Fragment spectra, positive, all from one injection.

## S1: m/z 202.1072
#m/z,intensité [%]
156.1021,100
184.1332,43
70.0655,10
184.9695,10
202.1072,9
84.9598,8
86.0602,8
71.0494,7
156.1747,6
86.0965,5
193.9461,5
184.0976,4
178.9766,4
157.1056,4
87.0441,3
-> Likely formula C9H15NO4 ([M+H]+, ion C9H16NO4+). Likely class: Carboxylic acids and derivatives. Observed at 43 s.
Fragment ions: 202.1072 C9H16NO4+ (precursor); 184.0976 C9H14NO3+ loss of H2O; 156.1021 C8H14NO2+ loss of CH2O2; 86.0965 C5H12N+ loss of C4H4O4; 86.0602 C4H8NO+ loss of C5H8O3; 71.0494 C4H7O+ loss of C5H9NO3; 70.0655 C4H8N+ loss of C5H8O4

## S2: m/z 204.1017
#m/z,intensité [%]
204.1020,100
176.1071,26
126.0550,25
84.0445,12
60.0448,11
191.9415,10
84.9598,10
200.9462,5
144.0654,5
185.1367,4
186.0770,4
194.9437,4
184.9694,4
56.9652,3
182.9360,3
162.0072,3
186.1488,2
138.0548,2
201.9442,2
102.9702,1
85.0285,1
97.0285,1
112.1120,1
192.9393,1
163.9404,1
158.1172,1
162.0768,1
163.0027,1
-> The ion is C12H14NO2+. Observed at 73 s.
Fragment ions: 204.1020 C12H14NO2+ (precursor); 176.1071 C11H14NO+ loss of CO; 138.0548 C7H8NO2+ loss of C5H6; 126.0550 C6H8NO2+ loss of C6H6; 97.0285 C5H5O2+ loss of C7H9N; 85.0285 C4H5O2+ loss of C8H9N; 84.0445 C4H6NO+ loss of C8H8O; 60.0448 C2H6NO+ loss of C10H8O

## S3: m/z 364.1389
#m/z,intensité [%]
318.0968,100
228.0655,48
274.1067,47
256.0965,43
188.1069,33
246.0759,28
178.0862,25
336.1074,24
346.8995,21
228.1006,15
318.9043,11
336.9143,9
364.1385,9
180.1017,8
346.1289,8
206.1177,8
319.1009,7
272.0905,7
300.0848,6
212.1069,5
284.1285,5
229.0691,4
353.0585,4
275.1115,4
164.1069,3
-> Likely formula C18H21NO7 ([M+H]+, ion C18H22NO7+). Observed at 143 s.
Fragment ions: 364.1385 C18H22NO7+ (precursor); 346.1289 C18H20NO6+ loss of H2O; 336.1074 C16H18NO7+ loss of C2H4; 318.0968 C16H16NO6+ loss of C2H6O; 284.1285 C17H18NO3+ loss of CH4O4; 274.1067 C15H16NO4+ loss of C3H6O3; 272.0905 C15H14NO4+ loss of C3H8O3; 256.0965 C15H14NO3+ loss of C3H8O4; 246.0759 C13H12NO4+ loss of C5H10O3; 228.0655 C13H10NO3+ loss of C5H12O4; 212.1069 C14H14NO+ loss of C4H8O6; 206.1177 C12H16NO2+ loss of C6H6O5; 188.1069 C12H14NO+ loss of C6H8O6; 180.1017 C10H14NO2+ loss of C8H8O5; 178.0862 C10H12NO2+ loss of C8H10O5

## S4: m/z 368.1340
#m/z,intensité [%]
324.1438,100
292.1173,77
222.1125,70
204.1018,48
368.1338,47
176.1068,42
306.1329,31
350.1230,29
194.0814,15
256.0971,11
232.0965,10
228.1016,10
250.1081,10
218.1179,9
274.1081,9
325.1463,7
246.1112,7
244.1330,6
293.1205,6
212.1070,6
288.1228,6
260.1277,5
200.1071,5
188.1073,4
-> The ion is C17H22NO8+. Observed at 157 s.
Fragment ions: 368.1338 C17H22NO8+ (precursor); 350.1230 C17H20NO7+ loss of H2O; 324.1438 C16H22NO6+ loss of CO2; 306.1329 C16H20NO5+ loss of CH2O3; 292.1173 C15H18NO5+ loss of C2H4O3; 288.1228 C16H18NO4+ loss of CH4O4; 274.1081 C15H16NO4+ loss of C2H6O4; 260.1277 C15H18NO3+ loss of C2H4O5; 256.0971 C15H14NO3+ loss of C2H8O5; 250.1081 C13H16NO4+ loss of C4H6O4; 246.1112 C14H16NO3+ loss of C3H6O5; 244.1330 C15H18NO2+ loss of C2H4O6; 232.0965 C13H14NO3+ loss of C4H8O5; 228.1016 C14H14NO2+ loss of C3H8O6; 222.1125 C12H16NO3+ loss of C5H6O5; 218.1179 C13H16NO2+ loss of C4H6O6; 212.1070 C14H14NO+ loss of C3H8O7; 204.1018 C12H14NO2+ loss of C5H8O6; 200.1071 C13H14NO+ loss of C4H8O7; 194.0814 C10H12NO3+ loss of C7H10O5; 188.1073 C12H14NO+ loss of C5H8O7; 176.1068 C11H14NO+ loss of C6H8O7

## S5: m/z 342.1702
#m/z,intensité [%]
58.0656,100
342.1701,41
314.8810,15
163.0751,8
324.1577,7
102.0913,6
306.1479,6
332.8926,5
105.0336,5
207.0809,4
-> The ion is C20H24NO4+. Observed at 171 s.
Fragment ions: 342.1701 C20H24NO4+ (precursor); 324.1577 C20H22NO3+ loss of H2O; 306.1479 C20H20NO2+ loss of 2 H2O; 163.0751 C10H11O2+ loss of C10H13NO2; 105.0336 C7H5O+; 102.0913 C5H12NO+; 58.0656 C3H8N+

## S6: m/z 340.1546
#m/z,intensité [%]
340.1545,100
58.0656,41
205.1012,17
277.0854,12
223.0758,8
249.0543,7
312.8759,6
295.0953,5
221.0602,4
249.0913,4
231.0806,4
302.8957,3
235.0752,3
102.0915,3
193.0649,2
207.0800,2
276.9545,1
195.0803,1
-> The ion is C20H22NO4+. Observed at 173 s.
Fragment ions: 340.1545 C20H22NO4+ (precursor); 295.0953 C18H15O4+ loss of C2H7N; 277.0854 C18H13O3+ loss of C2H9NO; 249.0913 C17H13O2+ loss of C3H9NO2; 235.0752 C16H11O2+ loss of C4H11NO2; 231.0806 C17H11O+ loss of C3H11NO3; 223.0758 C15H11O2+ loss of C5H11NO2; 221.0602 C15H9O2+ loss of C5H13NO2; 207.0800 C15H11O+ loss of C5H11NO3; 205.1012 C16H13+ loss of C4H9NO4; 193.0649 C14H9O+ loss of C6H13NO3; 102.0915 C5H12NO+; 58.0656 C3H8N+

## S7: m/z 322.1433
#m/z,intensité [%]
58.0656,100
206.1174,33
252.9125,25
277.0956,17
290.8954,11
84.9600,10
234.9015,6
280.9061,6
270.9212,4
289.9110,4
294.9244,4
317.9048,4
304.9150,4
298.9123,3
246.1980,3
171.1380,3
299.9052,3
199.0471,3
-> The ion is C20H20NO3+. Another ion of the same compound would help confirm this. Observed at 175 s.
Fragment ions: 206.1174 C12H16NO2+ loss of C8H4O; 58.0656 C3H8N+

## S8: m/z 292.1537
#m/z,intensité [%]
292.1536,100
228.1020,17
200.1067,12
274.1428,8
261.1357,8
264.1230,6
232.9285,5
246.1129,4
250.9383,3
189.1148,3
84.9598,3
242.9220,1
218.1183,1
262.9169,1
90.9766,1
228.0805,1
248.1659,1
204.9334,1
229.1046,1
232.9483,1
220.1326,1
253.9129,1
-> Likely formula C16H21NO4 ([M+H]+, ion C16H22NO4+). Observed at 189 s.
Fragment ions: 292.1536 C16H22NO4+ (precursor); 274.1428 C16H20NO3+ loss of H2O; 264.1230 C14H18NO4+ loss of C2H4; 261.1357 C15H19NO3+•; 246.1129 C14H16NO3+ loss of C2H6O; 228.1020 C14H14NO2+ loss of C2H8O2; 220.1326 C13H18NO2+ loss of C3H4O2; 218.1183 C13H16NO2+ loss of C3H6O2; 200.1067 C13H14NO+ loss of C3H8O3; 189.1148 C12H15NO+•

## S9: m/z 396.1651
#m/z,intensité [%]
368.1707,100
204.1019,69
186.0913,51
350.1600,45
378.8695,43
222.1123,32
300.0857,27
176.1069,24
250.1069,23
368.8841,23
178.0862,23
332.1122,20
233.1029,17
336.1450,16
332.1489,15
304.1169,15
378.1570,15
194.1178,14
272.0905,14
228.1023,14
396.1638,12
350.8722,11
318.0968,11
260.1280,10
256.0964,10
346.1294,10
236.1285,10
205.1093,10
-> Likely formula C19H25NO8 ([M+H]+, ion C19H26NO8+). Observed at 200 s.
Fragment ions: 396.1638 C19H26NO8+ (precursor); 368.1707 C18H26NO7+ loss of CO; 350.1600 C18H24NO6+ loss of CH2O2; 346.1294 C18H20NO6+ loss of CH6O2; 336.1450 C17H22NO6+ loss of C2H4O2; 332.1489 C18H22NO5+ loss of CH2O2 + H2O; 332.1122 C17H18NO6+ loss of C2H8O2; 318.0968 C16H16NO6+ loss of C3H10O2; 304.1169 C16H18NO5+ loss of C3H8O3; 300.0857 C16H14NO5+ loss of C3H12O3; 260.1280 C15H18NO3+ loss of C4H8O5; 250.1069 C13H16NO4+ loss of C6H10O4; 236.1285 C13H18NO3+ loss of C6H8O5; 233.1029 C10H17O6+ loss of C9H9NO2; 228.1023 C14H14NO2+ loss of C5H12O6; 222.1123 C12H16NO3+ loss of C7H10O5; 204.1019 C12H14NO2+ loss of C7H12O6; 194.1178 C11H16NO2+; 186.0913 C12H12NO+; 178.0862 C10H12NO2+; 176.1069 C11H14NO+

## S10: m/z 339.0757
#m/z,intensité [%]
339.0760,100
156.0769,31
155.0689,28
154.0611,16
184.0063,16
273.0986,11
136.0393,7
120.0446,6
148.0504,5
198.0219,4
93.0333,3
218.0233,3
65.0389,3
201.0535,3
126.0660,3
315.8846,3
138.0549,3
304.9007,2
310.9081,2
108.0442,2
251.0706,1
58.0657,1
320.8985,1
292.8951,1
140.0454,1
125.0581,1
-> Likely formula C13H14N4O5S ([M+H]+, ion C13H15N4O5S+). Observed at 213 s.
Fragment ions: 339.0760 C13H15N4O5S+ (precursor); 273.0986 C13H13N4O3+ loss of H2O2S; 218.0233 C6H8N3O4S+ loss of C7H7NO; 198.0219 C8H8NO3S+ loss of C5H7N3O2; 184.0063 C7H6NO3S+ loss of C6H9N3O2; 156.0769 C6H10N3O2+ loss of C7H5NO3S; 155.0689 C6H9N3O2+•; 154.0611 C6H8N3O2+ loss of C7H7NO3S; 148.0504 C7H6N3O+ loss of C6H9NO4S; 138.0549 C7H8NO2+; 136.0393 C7H6NO2+; 126.0660 C5H8N3O+; 120.0446 C7H6NO+; 108.0442 C6H6NO+; 93.0333 C6H5O+; 65.0389 C5H5+
Candidates for C13H14N4O5S [M+H]+, with the chance of each: COc1cc(NS(=O)(=O)c2ccc(NC=O)cc2)nc(OC)n1 49%; COc1cc(OC)nc(NS(=O)(=O)c2ccc(NC=O)cc2)n1 (in silico) 6%; none of these 45%

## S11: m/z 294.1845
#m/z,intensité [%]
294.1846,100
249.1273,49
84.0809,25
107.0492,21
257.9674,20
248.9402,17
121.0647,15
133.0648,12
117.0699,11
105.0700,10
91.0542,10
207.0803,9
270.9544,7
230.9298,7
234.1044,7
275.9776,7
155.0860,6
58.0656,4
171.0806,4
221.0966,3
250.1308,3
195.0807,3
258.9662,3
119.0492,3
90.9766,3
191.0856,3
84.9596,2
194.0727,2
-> Likely formula C20H23NO ([M+H]+, ion C20H24NO+). Likely class: Dibenzocycloheptenes. Observed at 234 s.
Fragment ions: 294.1846 C20H24NO+ (precursor); 249.1273 C18H17O+ loss of C2H7N; 234.1044 C17H14O+•; 221.0966 C16H13O+ loss of C4H11N; 207.0803 C15H11O+ loss of C5H13N; 195.0807 C14H11O+ loss of C6H13N; 191.0856 C15H11+ loss of C5H13NO; 171.0806 C12H11O+ loss of C8H13N; 155.0860 C12H11+ loss of C8H13NO; 133.0648 C9H9O+ loss of C11H15N; 121.0647 C8H9O+ loss of C12H15N; 119.0492 C8H7O+ loss of C12H17N; 117.0699 C9H9+ loss of C11H15NO; 107.0492 C7H7O+ loss of C13H17N; 105.0700 C8H9+ loss of C12H15NO; 91.0542 C7H7+; 84.0809 C5H10N+; 58.0656 C3H8N+
Candidates for C20H23NO [M+H]+, with the chance of each: CN(C)CCC=C1c2ccccc2CCc2cc(O)ccc21 7%; CN(C)CCC=C1c2ccccc2CCc2ccc(O)cc21 5%; none of these 88%

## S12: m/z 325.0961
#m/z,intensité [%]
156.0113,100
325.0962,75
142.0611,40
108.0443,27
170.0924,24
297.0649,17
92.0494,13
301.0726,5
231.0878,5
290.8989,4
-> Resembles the [M+H]+ spectrum of sulfacytine (CCn1ccc(NS(=O)(=O)c2ccc(N)cc2)nc1=O, m/z 295.0859); the precursor differs by +CH2O. Formula C13H16N4O4S, [M+H]+. The link is tentative. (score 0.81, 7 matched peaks). Observed at 243 s.
Fragment ions: 325.0962 C13H17N4O4S+ (precursor); 170.0924 C7H12N3O2+ loss of C6H5NO2S; 156.0113 C6H6NO2S+ loss of C7H11N3O2; 142.0611 C5H8N3O2+ loss of C8H9NO2S; 108.0443 C6H6NO+; 92.0494 C6H6N+

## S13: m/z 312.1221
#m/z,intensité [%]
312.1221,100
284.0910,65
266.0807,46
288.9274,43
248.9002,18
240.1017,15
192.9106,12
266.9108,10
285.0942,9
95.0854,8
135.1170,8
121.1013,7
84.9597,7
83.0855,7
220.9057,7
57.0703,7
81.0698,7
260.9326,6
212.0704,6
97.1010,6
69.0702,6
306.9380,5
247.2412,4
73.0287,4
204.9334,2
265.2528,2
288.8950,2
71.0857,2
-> The ion is C18H18NO4+. Observed at 261 s.
Fragment ions: 312.1221 C18H18NO4+ (precursor); 284.0910 C16H14NO4+ loss of C2H4; 266.0807 C16H12NO3+ loss of C2H6O; 240.1017 C15H14NO2+ loss of C3H4O2; 212.0704 C13H10NO2+ loss of C5H8O2; 121.1013 C9H13+ loss of C9H5NO4; 95.0854 C7H11+; 83.0855 C6H11+; 81.0698 C6H9+; 73.0287 C3H5O2+; 69.0702 C5H9+; 57.0703 C4H9+

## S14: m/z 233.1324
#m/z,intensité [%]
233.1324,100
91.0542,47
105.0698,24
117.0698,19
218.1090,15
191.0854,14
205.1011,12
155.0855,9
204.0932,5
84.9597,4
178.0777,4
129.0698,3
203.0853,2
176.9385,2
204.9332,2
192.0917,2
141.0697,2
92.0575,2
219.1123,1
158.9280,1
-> The ion is C18H17+. Observed at 267 s.
Fragment ions: 233.1324 C18H17+ (precursor); 218.1090 C17H14+•; 205.1011 C16H13+ loss of C2H4; 204.0932 C16H12+•; 203.0853 C16H11+ loss of C2H6; 191.0854 C15H11+ loss of C3H6; 155.0855 C12H11+ loss of C6H6; 129.0698 C10H9+ loss of C8H8; 117.0698 C9H9+ loss of C9H8; 105.0698 C8H9+ loss of C10H8; 91.0542 C7H7+ loss of C11H10

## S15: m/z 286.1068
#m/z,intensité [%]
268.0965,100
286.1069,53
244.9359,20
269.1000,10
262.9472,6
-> Likely formula C16H15NO4 ([M+H]+, ion C16H16NO4+). Observed at 291 s.
Fragment ions: 286.1069 C16H16NO4+ (precursor); 268.0965 C16H14NO3+ loss of H2O
Candidates for C16H15NO4 [M+H]+, with the chance of each: Coumarin 343, O=C(O)c1cc2cc3c4c(c2oc1=O)CCCN4CCC3 57%; Cc1ccc2c(c1)-c1[nH]c(=O)c(C(=O)O)cc1C(C)CO2 9%; CC1CCc2ccccc2-c2[nH]c(=O)c(C(=O)O)c(O)c21 5%; none of these 29%

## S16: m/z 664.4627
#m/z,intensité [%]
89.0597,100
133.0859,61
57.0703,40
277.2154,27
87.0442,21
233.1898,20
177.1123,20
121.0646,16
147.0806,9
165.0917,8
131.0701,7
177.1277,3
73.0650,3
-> Likely formula C34H62O11 ([M+NH4]+, ion C34H66NO11+). Observed at 382 s.
Fragment ions: 277.2154 C18H29O2+; 233.1898 C16H25O+; 177.1123 C8H17O4+; 165.0917 C10H13O2+; 147.0806 C10H11O+; 133.0859 C6H13O3+; 131.0701 C6H11O3+; 121.0646 C8H9O+; 89.0597 C4H9O2+; 87.0442 C4H7O2+; 57.0703 C4H9+
Candidates for C34H62O11 [M+NH4]+, with the chance of each: Oxtoxynol-10, CC(C)(C)CC(C)(C)c1ccc(OCCOCCOCCOCCOCCOCCOCCOCCOCCOCCO)cc1 48%; CCCCCCCCc1ccc(OCCOCCOCCOCCOCCOCCOCCOCCOCCOCCO)cc1 10%; none of these 42%

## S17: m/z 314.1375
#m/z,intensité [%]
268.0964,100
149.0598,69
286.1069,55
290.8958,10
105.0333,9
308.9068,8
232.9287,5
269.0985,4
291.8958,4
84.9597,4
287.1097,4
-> The ion is C18H20NO4+. Observed at 410 s.
Fragment ions: 286.1069 C16H16NO4+ loss of C2H4; 268.0964 C16H14NO3+ loss of C2H6O; 149.0598 C9H9O2+ loss of C9H11NO2; 105.0333 C7H5O+

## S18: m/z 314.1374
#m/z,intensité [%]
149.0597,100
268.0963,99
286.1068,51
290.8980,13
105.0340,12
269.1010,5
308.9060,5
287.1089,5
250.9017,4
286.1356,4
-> The ion is C18H20NO4+. Observed at 441 s.
Fragment ions: 286.1068 C16H16NO4+ loss of C2H4; 268.0963 C16H14NO3+ loss of C2H6O; 149.0597 C9H9O2+ loss of C9H11NO2; 105.0340 C7H5O+

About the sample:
Instrument: Q Exactive
Study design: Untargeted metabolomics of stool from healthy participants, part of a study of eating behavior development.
Run type: standard
Method: C18 RP-UHPLC, Q Exactive, positive mode
Data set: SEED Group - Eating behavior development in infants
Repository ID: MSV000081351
